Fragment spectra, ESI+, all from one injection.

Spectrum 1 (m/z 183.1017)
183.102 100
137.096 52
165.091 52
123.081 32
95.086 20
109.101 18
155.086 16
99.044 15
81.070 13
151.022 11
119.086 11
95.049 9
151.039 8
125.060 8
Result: No annotation. Retention 13.1 min.

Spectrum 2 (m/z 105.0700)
105.070 100 precursor
79.054 21 C6H7+
103.054 13
95.049 10
53.039 2 C4H5+
77.039 1 C6H5+
91.056 1
Result: Composition C8H9+; not identified further. Confidence 1.00. Retention 13.9 min.

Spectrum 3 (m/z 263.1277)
263.127 100 precursor
217.122 75 C14H17O2+
245.117 35 C15H17O3+
189.128 33 C13H17O+
245.154 26
151.076 24 C9H11O2+
235.133 19 C14H19O3+
175.076 18 C11H11O2+
161.096 17 C11H13O+
203.107 16 C13H15O2+
217.159 15
199.112 15 C14H15O+
171.117 14 C13H15+
147.080 14 C10H11O+
Result: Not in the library, but it fragments like Terrecyclic Acid (C=C1C(=O)CC2C3CCC(C(=O)O)C12CC3(C)C) offset by +13.9793 = +O -H2. Formula C15H18O4, [M+H]+. The scaffold is a hypothesis. Retention 13.9 min.

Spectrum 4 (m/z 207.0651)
207.065 100 precursor
177.055 34 C10H9O3+
159.044 21 C10H7O2+
149.096 14
189.127 14
147.117 13
161.133 11
189.055 10 C11H9O3+
189.091 9
161.096 9
119.086 7 C9H11+
165.127 7
147.081 7
133.101 6
Result: Composition C11H11O4+; not identified further. Confidence 0.99. Retention 13.7 min.

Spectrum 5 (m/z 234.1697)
188.128 100 C9H18NO3+
104.107 36 C5H14NO+
86.060 15 C4H8NO+
234.170 7 precursor
58.065 7 C3H8N+
216.159 6 C11H22NO3+
170.118 4 C9H16NO2+
102.055 4
216.101 4
59.049 3
206.117 2
103.076 2
Result: Composition C11H24NO4+; not identified further. Confidence 1.00. Retention 13.1 min.

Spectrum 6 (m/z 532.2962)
103.039 100 C4H7O3+
89.060 29 C4H9O2+
87.044 24 C4H7O2+
133.086 20 C6H13O3+
147.065 9 C6H11O4+
131.071 8 C6H11O3+
113.060 6 C6H9O2+
103.076 5 C5H11O2+
177.112 4 C8H17O4+
59.049 4 C3H7O+
121.086 4
175.097 4
163.097 3
410.217 3
Result: Ion C22H46NO13+, likely [M+NH4]+ of C22H42O13; structure open. Confidence 0.97. Retention 13.3 min.
Possible structures for C22H42O13 [M+NH4]+ (probability): COC(=O)CCOCCOCCOCCOCCOCCOCCOCCOCCOCC(=O)O: 11% | O=CCOCCOCCOCCOCCOCCOCCOCCOCCOCCOCC(=O)O: 11% | COC(=O)COCCOCCOCCOCCOCCOCCOCCOCCOCC(=O)OC: 6% | CC(=O)OCCOCCOCCOCCOCCOCCOCCOCCOCCOCC(=O)O: 6% | none of these: 66%

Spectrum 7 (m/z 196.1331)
196.133 100 precursor
124.076 56 C7H10NO+
178.123 19 C11H16NO+
126.091 17 C7H12NO+
140.107 5 C8H14NO+
83.086 5 C6H11+
168.138 5 C10H18NO+
154.123 4 C9H16NO+
166.092 4
122.097 3 C8H12N+
152.107 3 C9H14NO+
150.128 2 C10H16N+
178.086 2
152.068 2
Result: Composition C11H18NO2+; not identified further. Confidence 0.99. Retention 13.9 min.

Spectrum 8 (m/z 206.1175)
206.118 100 precursor
188.107 25 C12H14NO+
91.054 15 C7H7+
120.056 7
146.097 4 C10H12N+
188.071 4
56.050 2 C3H6N+
129.070 2 C10H9+
160.112 2 C11H14N+
139.003 2
160.076 2 C10H10NO+
143.086 1 C11H11+
178.123 1 C11H16NO+
164.107 1 C10H14NO+
Result: Composition C12H16NO2+; not identified further. Confidence 0.99. Retention 13.4 min.

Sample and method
Instrument: Q Exactive HF
Preparation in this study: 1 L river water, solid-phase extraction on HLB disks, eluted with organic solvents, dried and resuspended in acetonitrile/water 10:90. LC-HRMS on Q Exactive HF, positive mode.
Material: river surface water
Extract: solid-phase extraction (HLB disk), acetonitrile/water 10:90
Method: LC-HRMS Q Exactive HF, positive mode
Setting: river, Luxembourg monitoring
Title: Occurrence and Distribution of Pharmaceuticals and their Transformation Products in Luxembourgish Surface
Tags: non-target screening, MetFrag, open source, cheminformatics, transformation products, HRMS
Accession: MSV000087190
